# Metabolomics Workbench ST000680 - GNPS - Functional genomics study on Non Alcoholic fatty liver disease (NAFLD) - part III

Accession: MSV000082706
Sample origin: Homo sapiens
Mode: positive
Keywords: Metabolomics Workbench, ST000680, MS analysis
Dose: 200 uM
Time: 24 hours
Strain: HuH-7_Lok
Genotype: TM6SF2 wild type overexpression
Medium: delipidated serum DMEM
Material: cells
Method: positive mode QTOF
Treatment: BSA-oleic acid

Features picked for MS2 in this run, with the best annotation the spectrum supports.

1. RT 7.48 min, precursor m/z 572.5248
285.242 21 C17H33O3+
299.258 37 C18H35O3+
313.274 38 C19H37O3+
327.290 23 C20H39O3+
537.489 100 C34H65O4+ loss of H2O + NH3
555.497 8 C34H67O5+ loss of NH3
572.527 33 C34H70NO5+ (precursor)
-> diacylglycerol; DG 31:0; C34H66O5; [M+NH4]+.

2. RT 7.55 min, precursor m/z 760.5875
184.073 22 C5H15NO4P+
619.566 54 C40H75O4+
760.586 100 C42H83NO8P+ (precursor)
-> Ion formula C42H83NO8P+; adduct and structure open. Class: Glycerophospholipids.

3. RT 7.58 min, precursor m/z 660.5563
203.179 7 C15H23+
269.227 11 C20H29+
287.238 17 C20H31O+
337.275 28 C24H35N+•
339.291 100 C21H39O3+
361.276 24 C26H35N+•
363.291 8
625.522 32 C41H69O4+ loss of H2O + NH3
643.532 46 C41H71O5+ loss of NH3
660.558 53 C41H74NO5+ (precursor)
-> Ion formula C41H74NO5+; adduct and structure open. Class: Glycerolipids.

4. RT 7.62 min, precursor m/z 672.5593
293.226 4 C22H29+
311.238 6 C22H31O+
325.275 3 C20H37O3+
327.289 66 C20H39O3+
349.274 4 C22H37O3+
363.285 4
385.273 13 C25H37O3+
637.509 13
655.534 15
672.555 100 C42H74NO5+ (precursor)
-> Tentative composition C42H74NO5+.

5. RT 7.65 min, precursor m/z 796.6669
184.074 5
250.252 17 C17H32N+
264.270 4
369.339 3
598.600 6
616.599 49 C41H78NO2+
634.610 7 C41H80NO3+
655.564 43
737.541 4
778.653 100 C47H88NO7+ loss of H2O
-> Ion C47H90NO8+, likely [M+H]+ of C47H89NO8; structure open. Class: Sphingolipids.

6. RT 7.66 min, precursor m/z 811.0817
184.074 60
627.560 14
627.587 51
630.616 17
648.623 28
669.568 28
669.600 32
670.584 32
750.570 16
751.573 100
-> Unassigned.

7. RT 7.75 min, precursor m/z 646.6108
252.260 5
264.268 20 C18H34N+
282.279 2 C18H36NO+
408.389 4
616.620 2
616.657 2
628.600 44 C42H78NO2+ loss of H2O
641.521 4
644.571 2
646.610 100 C42H80NO3+ (precursor)
-> Cer 18:1;O2/24:2, C42H79NO3, [M+H]+; ceramide by its class-specific fragments.

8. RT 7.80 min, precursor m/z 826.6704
184.073 55 C5H15NO4P+
264.267 10
628.602 44 C42H78NO2+
630.626 10
643.568 12
646.610 45 C42H80NO3+
685.608 72
767.575 9
808.663 100
815.709 14
-> Lipid: PC O-40:3 (C48H92NO7P, [M+H]+). Only the total of carbons and double bonds is known.

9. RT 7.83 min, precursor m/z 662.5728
289.252 11 C20H33O+
311.258 17 C19H35O3+
337.274 17 C21H37O3+
339.289 60 C21H39O3+
363.290 48 C23H39O3+
365.305 19 C23H41O3+
391.320 14 C25H43O3+
627.536 90 C41H71O4+ loss of H2O + NH3
645.546 72 C41H73O5+ loss of NH3
662.573 100 C41H76NO5+ (precursor)
-> Fragments are those of a diacylglycerol. Mass fits DG 38:4, C41H72O5, as [M+NH4]+.

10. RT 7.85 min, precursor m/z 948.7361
606.618 31 C40H80NO2+
624.631 99 C40H82NO3+
817.701 3
866.641 5
948.732 100 C52H102NO13+ (precursor)
-> Ion C52H102NO13+, likely [M+H]+ of C52H101NO13; structure open. Class: Sphingolipids.

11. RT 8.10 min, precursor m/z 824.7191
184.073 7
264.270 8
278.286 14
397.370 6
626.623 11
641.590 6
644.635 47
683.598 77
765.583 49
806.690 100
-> No annotation.

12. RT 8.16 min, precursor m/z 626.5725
313.275 8 C19H37O3+
327.291 45 C20H39O3+
339.291 43 C24H37N+•
353.307 7 C22H41O3+
591.537 100 C38H71O4+ loss of H2O + NH3
609.547 8 C38H73O5+ loss of NH3
626.575 25 C38H76NO5+ (precursor)
-> Ion formula C38H76NO5+; adduct and structure open. Class: Glycerolipids.

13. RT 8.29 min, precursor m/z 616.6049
238.251 2
250.252 28 C17H32N+
262.254 6 C18H32N+
264.271 2
268.262 3 C17H34NO+
341.306 2
581.550 11
586.597 3
598.598 10
616.602 100 C41H78NO2+ (precursor)
-> Ion C41H78NO2+, likely [M+H-H2O]+ of C41H79NO3; structure open. Class: Sphingolipids.

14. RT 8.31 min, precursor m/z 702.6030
311.273 5 C23H35+
325.276 4
329.285 6 C23H37O+
339.289 21 C21H39O3+
403.317 11
417.335 4 C27H45O3+
620.535 4
667.562 74 C44H75O4+ loss of H2O + NH3
685.580 56 C44H77O5+ loss of NH3
702.601 100 C44H80NO5+ (precursor)
-> Fragments are those of a diacylglycerol. Mass fits DG 41:5, C44H76O5, as [M+NH4]+.

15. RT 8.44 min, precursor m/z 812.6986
184.073 43
264.267 31 C18H34N+
614.629 11
627.540 12
632.634 47 C42H82NO2+
650.651 6
794.691 100
-> Lipid: HexCer 18:1;O2/24:0 (C48H93NO8, [M+H]+).

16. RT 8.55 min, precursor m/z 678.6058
285.259 6 C21H33+
289.254 6 C20H33O+
303.268 11 C21H35O+
341.305 45 C21H41O3+
355.321 35 C22H43O3+
363.292 7 C26H37N+•
377.306 36 C24H41O3+
643.566 69 C42H75O4+ loss of H2O + NH3
661.576 38 C42H77O5+ loss of NH3
678.603 100 C42H80NO5+ (precursor)
-> Level 3: DG 39:3 | C42H76O5 | [M+NH4]+.

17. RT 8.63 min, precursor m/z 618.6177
250.251 3 C17H32N+
252.268 2 C17H34N+
264.268 23 C18H34N+
266.284 1 C18H36N+
278.284 10 C19H36N+
282.278 3 C18H36NO+
296.296 2 C19H38NO+
588.608 3 C40H78NO+ loss of CH2O
600.606 10 C41H78NO+ loss of H2O
618.620 100 C41H80NO2+ (precursor)
-> Ion formula C41H80NO2+; adduct and structure open. Class: Sphingolipids.

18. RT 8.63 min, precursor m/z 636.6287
250.254 5 C17H32N+
264.269 30 C18H34N+
278.284 7 C19H36N+
282.279 4 C18H36NO+
600.606 10 C41H78NO+ loss of 2 H2O
618.620 100 C41H80NO2+ loss of H2O
636.631 34 C41H82NO3+ (precursor)
-> Ion C41H82NO3+, likely [M+H]+ of C41H81NO3; structure open. Class: Sphingolipids.

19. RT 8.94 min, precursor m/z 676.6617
264.269 17 C18H34N+
290.283 8 C20H36N+
292.299 12 C20H38N+
640.639 12 C44H82NO+ loss of 2 H2O
658.651 100 C44H84NO2+ loss of H2O
676.661 33 C44H86NO3+ (precursor)
-> Ion formula C44H86NO3+; adduct and structure open. Class: Sphingolipids.

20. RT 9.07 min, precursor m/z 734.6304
184.074 8 C9H12O4+•
409.332 6 C25H45O4+
435.349 11 C27H47O4+
463.380 7
465.396 18 C29H53O4+
491.412 5
493.427 4 C31H57O4+
573.484 4
629.555 7 C44H71NO+•
734.631 100 C45H84NO6+ (precursor)
-> Precursor ion composition C45H84NO6+; no structure assigned.

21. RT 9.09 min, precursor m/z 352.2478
74.097 100 C4H12N+
279.095 3
352.253 35
-> Ion formula C20H34NO4+; adduct and structure open.

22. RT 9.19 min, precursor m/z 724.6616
135.116 5 C10H15+
149.132 5 C11H17+
189.162 5
203.179 6 C15H23+
217.195 5 C16H25+
407.366 29 C30H47+
425.378 34 C30H49O+
689.625 11 C48H81O2+ loss of H2O + NH3
707.632 39 C48H83O3+ loss of NH3
724.661 100 C48H86NO3+ (precursor)
-> Ion C48H86NO3+, likely [M+NH4]+ of C48H82O3; structure open.

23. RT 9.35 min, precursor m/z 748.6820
339.289 23 C21H39O3+
449.399 25 C29H53O3+
713.645 100 C47H85O4+ loss of H2O + NH3
731.657 13 C47H87O5+ loss of NH3
748.680 65 C47H90NO5+ (precursor)
-> Head-group and chain ions give diacylglycerol: DG 18:1_26:2, C47H86O5, [M+NH4]+.

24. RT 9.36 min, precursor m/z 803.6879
59.063 5
413.266 34 C21H37N2O6+
502.477 1
523.510 1
535.468 1
577.533 2
743.579 2
785.746 3
803.685 100 C49H91N2O6+ (precursor)
-> Ion formula C49H91N2O6+; adduct and structure open. Another ion of the same compound would help confirm this.

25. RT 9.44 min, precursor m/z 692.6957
278.285 9 C19H36N+
292.299 15 C20H38N+
301.141 12
302.145 6
413.267 27
414.269 32
577.518 6
656.671 6 C45H86NO+ loss of 2 H2O
674.678 100 C45H88NO2+ loss of H2O
692.692 29 C45H90NO3+ (precursor)
-> [M+H]+ of Cer 45:1;O2, C45H89NO3.

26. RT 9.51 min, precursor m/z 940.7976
599.504 4 C39H67O4+
601.518 4 C39H69O4+
603.534 8 C39H71O4+
617.516 15 C39H69O5+
627.539 9
629.550 4 C41H73O4+
641.509 12
905.761 22 C59H101O6+ loss of H2O + NH3
923.766 12 C59H103O7+ loss of NH3
940.795 100 C59H106NO7+ (precursor)
-> Ion formula C59H106NO7+; adduct and structure open. Class: Glycerolipids.

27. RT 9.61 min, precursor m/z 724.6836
313.272 10 C19H37O3+
339.290 26 C21H39O3+
425.398 33 C27H53O3+
451.414 14 C29H55O3+
689.644 100 C45H85O4+ loss of H2O + NH3
707.653 8 C45H87O5+ loss of NH3
724.681 50 C45H90NO5+ (precursor)
-> Fragments are those of a diacylglycerol. Mass fits DG 42:1, C45H86O5, as [M+NH4]+.

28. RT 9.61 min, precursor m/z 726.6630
426.403 8
453.394 24 C28H53O4+
467.411 13 C29H55O4+
481.425 23 C30H57O4+
495.442 7 C31H59O4+
509.456 14 C32H61O4+
523.469 10 C33H63O4+
537.491 7
691.653 43
726.668 100 C44H88NO6+ (precursor)
-> Lipid: TG 41:0 (C44H84O6, [M+NH4]+).

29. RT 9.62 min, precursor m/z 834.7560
88.113 14
521.458 20 C33H61O4+
523.470 41 C33H63O4+
535.488 15
547.471 13 C35H63O4+
549.486 100 C35H65O4+
551.501 35 C35H67O4+
577.517 15 C37H69O4+
817.692 21
817.748 24 C52H99NO5+•
-> The ion is best explained as C52H100NO6+.

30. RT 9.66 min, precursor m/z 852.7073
507.439 82 C32H59O4+
537.487 35 C34H65O4+
551.460 25
565.504 100
579.505 93
593.521 26
605.551 38 C39H73O4+
770.643 28 C52H84NO3+ loss of C2H10O3
834.774 41
835.689 51
-> Ion formula C54H94NO6+; adduct and structure open.

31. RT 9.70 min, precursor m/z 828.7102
519.440 4 C33H59O4+
522.524 20 C34H68NO2+
531.440 5 C34H59O4+
540.536 6 C34H70NO3+
557.457 5 C36H61O4+
559.471 10 C36H63O4+
573.487 7 C37H65O4+
810.773 17
811.680 5 C52H91O6+ loss of NH3
828.716 100 C52H94NO6+ (precursor)
-> Precursor ion composition C52H94NO6+; no structure assigned.

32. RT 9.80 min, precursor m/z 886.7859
88.113 31
313.273 7 C19H37O3+
573.483 47
575.501 51 C37H67O4+
577.517 100 C37H69O4+
601.519 29 C39H69O4+
603.533 19 C39H71O4+
613.480 8
851.714 17
869.721 54
-> Ion formula C56H104NO6+; adduct and structure open. Class: Glycerolipids.

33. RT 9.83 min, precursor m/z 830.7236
522.524 8 C34H68NO2+
531.441 8 C34H59O4+
533.457 18 C34H61O4+
547.472 9 C35H63O4+
559.473 21 C36H63O4+
561.487 11 C36H65O4+
573.487 10 C37H65O4+
587.503 9 C38H67O4+
813.697 8 C52H93O6+ loss of NH3
830.727 100 C52H96NO6+ (precursor)
-> Ion formula C52H96NO6+; adduct and structure open. Class: Glycerolipids.

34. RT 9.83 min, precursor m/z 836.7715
88.113 39
313.273 7 C19H37O3+
523.471 49 C33H63O4+
545.458 5
549.485 28 C35H65O4+
551.501 100 C35H67O4+
563.468 11
577.520 17 C37H69O4+
819.706 8
819.773 13
-> Ion formula C52H102NO6+; adduct and structure open. Class: Glycerolipids.

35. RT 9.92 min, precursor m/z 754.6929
467.410 5 C29H55O4+
481.425 40 C30H57O4+
495.440 23 C31H59O4+
509.456 29 C32H61O4+
523.472 11 C33H63O4+
537.489 22 C34H65O4+
551.504 11 C35H67O4+
565.518 3 C36H69O4+
719.682 9
754.693 100 C46H92NO6+ (precursor)
-> Ion formula C46H92NO6+; adduct and structure open. Class: Glycerolipids.

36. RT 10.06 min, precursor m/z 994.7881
605.558 2
627.535 3 C41H71O4+
649.524 29
655.550 3
671.547 2
695.503 5 C47H67O4+
695.559 3 C45H75O5+
959.796 3
977.821 5
994.779 100 C65H104NO6+ (precursor)
-> The ion is best explained as C65H104NO6+.

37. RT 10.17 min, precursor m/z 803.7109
184.075 3
521.456 20 C33H61O4+
523.482 9
523.498 3
547.472 18 C35H63O4+
549.486 58 C35H65O4+
551.500 4 C35H67O4+
575.510 8
577.519 26 C37H69O4+
803.712 100 C51H95O6+ (precursor)
-> Tentative composition C51H95O6+.

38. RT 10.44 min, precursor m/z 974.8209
341.306 2 C21H41O3+
625.515 1 C41H69O4+
627.534 3 C41H71O4+
629.551 14 C41H73O4+
649.521 1 C43H69O4+
651.533 11 C43H71O4+
673.521 2 C45H69O4+
675.550 3
957.797 5
974.821 100 C63H108NO6+ (precursor)
-> Level 3: TG 60:9 | C63H104O6 | [M+NH4]+. Sum composition; the individual chains are not resolved.
